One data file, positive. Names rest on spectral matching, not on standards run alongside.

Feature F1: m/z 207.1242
strong (>30%): 83.0609 [C4H7N2+] 124.0871 [C6H10N3+ loss of C4H5NO] 148.0869 [C8H10N3+ loss of C2H5NO] 165.1136 [C8H13N4+ loss of C2H2O] 166.0972 [C8H12N3O+ loss of C2H3N] 207.1238 [C10H15N4O+ precursor]
medium (5-30%): 66.0343 [C4H4N+] 80.9480 84.0446 [C4H6NO+] 115.9641 132.1526 133.9745 190.0976 [C10H12N3O+ loss of NH3]
weak (<5%): 170.8859
Interpretation: Ion formula C10H15N4O+; adduct and structure open. tR 479 s.

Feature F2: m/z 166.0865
strong (>30%): 115.9643 120.0810 [C8H10N+ loss of CH2O2]
medium (5-30%): 116.9628 116.9719 128.9865 133.9750 142.9665 143.0021
weak (<5%): 52.0293 74.0239 [C2H4NO2+ loss of C7H8] 84.0812 [C5H10N+ loss of C4H2O2] 103.0544 105.8631 109.9493 134.9723 166.0862 [C9H12NO2+ precursor]
Interpretation: Likely formula C9H11NO2 ([M+H]+, ion C9H12NO2+). tR 16 s.

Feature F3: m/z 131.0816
strong (>30%): 85.0765 [C4H9N2+ loss of CH2O2] 90.0554 [C3H8NO2+ loss of C2H3N] 131.0817 [C5H11N2O2+ precursor]
medium (5-30%): 71.9298 73.0290 [C3H5O2+ loss of C2H6N2] 86.0605 [C4H8NO+ loss of CH3NO] 90.9036 114.0551 [C5H8NO2+ loss of NH3] 125.9610
weak (<5%): 68.0498 72.0447 89.9397 91.8636 93.0369 107.9505 113.0712
Interpretation: Ion formula C5H11N2O2+; adduct and structure open. tR 596 s.

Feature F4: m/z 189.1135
strong (>30%): 107.0607 [C6H7N2+ loss of C4H6N2] 148.0871 [C8H10N3+ loss of C2H3N] 189.1133 [C10H13N4+ precursor]
medium (5-30%): 66.0343 [C4H4N+] 168.0558
weak (<5%): 111.9109 167.9434
Interpretation: Ion formula C10H13N4+; adduct and structure open. tR 479 s.

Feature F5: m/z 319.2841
strong (>30%): 57.0705 [C4H9+] 71.0861 [C5H11+] 89.0601
medium (5-30%): 61.0440 81.0706 85.1015 [C6H13+] 99.8608 133.0864 151.0969 [C6H15O4+] 303.3293
Interpretation: Putatively Triethylene Glycol Monododecyl Ether (C18H38O4, [M+H]+): CCCCCCCCCCCCOCCOCCOCCO Chain, branch and double-bond positions are not determined. tR 345 s.

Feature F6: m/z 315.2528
strong (>30%): 121.1013 [C9H13+] 139.1117 [C9H15O+] 203.1277 [C10H19O4+]
medium (5-30%): 57.0705 [C4H9+ (piece *CCCC)] 67.0547 [C5H7+] 69.0705 [C5H9+] 79.0546 [C6H7+] 81.0704 [C6H9+] 83.0496 [C5H7O+] 93.0701 [C7H9+] 95.0857 [C7H11+] 97.0651 [C6H9O+] 97.1013 [C7H13+] 107.0853 [C8H11+] 111.1168 [C8H15+] 131.0852 [C10H11+] 149.0958 [C10H13O+] 157.1221 [C9H17O2+ (piece *CCCCC(=O)OCCCC)] 167.1069 [C10H15O2+] 185.1171 [C10H17O3+] 259.1896
weak (<5%): 55.0548 [C4H7+] 73.0654 [C4H9O+ (piece *OCCCC)] 119.0842
Interpretation: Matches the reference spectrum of Dibutyl sebacate. Formula C18H34O4, ion [M+H]+, structure CCCCOC(=O)CCCCCCCCC(=O)OCCCC. Stereochemistry is not determined. tR 359 s.

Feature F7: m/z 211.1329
strong (>30%): 123.0807 [C8H11O+ loss of C4H8O2] 153.0910 [C9H13O2+ loss of C3H6O] 211.1324 [C12H19O3+ precursor]
medium (5-30%): 69.0704 [C5H9+] 71.0496 [C4H7O+] 95.0860 [C7H11+] 111.0444 [C6H7O2+] 125.0962 [C8H13O+ loss of C4H6O2] 151.1117 [C10H15O+ loss of C2H4O2] 165.1274 [C11H17O+ loss of CH2O2] 193.1581
weak (<5%): 73.9180 113.0604 [C6H9O2+ loss of C6H10O]
Interpretation: Ion formula C12H19O3+; adduct and structure open. tR 191 s.

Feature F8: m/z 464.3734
strong (>30%): 74.0970 [C4H12N+]
medium (5-30%): 57.0706 [C4H9+] 88.9772 144.9439 224.7495
Interpretation: Ion formula C28H50NO4+; adduct and structure open. tR 380 s.

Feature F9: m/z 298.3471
strong (>30%): 298.3467 [C20H44N+ precursor]
medium (5-30%): 74.0970 [C4H12N+]
weak (<5%): 57.0705 [C4H9+] 71.0861 [C5H11+] 76.0857 85.1013 [C6H13+] 91.0577 218.9540 218.9796 232.8914 267.9987 284.0312
Interpretation: Ion formula C20H44N+; adduct and structure open. tR 17 s.

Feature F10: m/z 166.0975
strong (>30%): 124.0871 [C6H10N3+ loss of C2H2O] 166.0975 [C8H12N3O+ precursor]
medium (5-30%): 83.0608 [C4H7N2+ loss of C4H5NO] 84.0448 [C4H6NO+ loss of C4H6N2] 115.9642 116.9717 120.0809 125.0712 [C6H9N2O+ loss of C2H3N] 133.9743 148.0868 [C8H10N3+ loss of H2O]
weak (<5%): 84.0643 107.0602 [C6H7N2+ loss of C2H5NO]
Interpretation: Ion formula C8H12N3O+; adduct and structure open. tR 478 s.

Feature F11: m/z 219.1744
strong (>30%): 219.1742 [C15H23O+ precursor]
medium (5-30%): 57.0705 [C4H9+] 163.1119 [C11H15O+ loss of C4H8] 203.1423 [C14H19O+ loss of CH4]
weak (<5%): 56.9959 119.0848 [C9H11+] 123.0955 167.0290
Interpretation: Ion formula C15H23O+; adduct and structure open. tR 334 s.
Ranked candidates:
- 0.07 C=C1C=C(C(C)(C)C)C(=O)C(C(C)(C)C)=C1 as [M+H]+
- 0.07 3,5-Di-tert-butyl-4-hydroxybenzyl alcohol, CC(C)(C)c1cc(CO)cc(C(C)(C)C)c1O as [M+H-H2O]+
- 0.07 3,5-Di-tert-butylbenzaldehyde, CC(C)(C)c1cc(C=O)cc(C(C)(C)C)c1 as [M+H]+
- 0.79 other

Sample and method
Mass spectrometer: Q Exactive HF
This injection: run type: blank
Title: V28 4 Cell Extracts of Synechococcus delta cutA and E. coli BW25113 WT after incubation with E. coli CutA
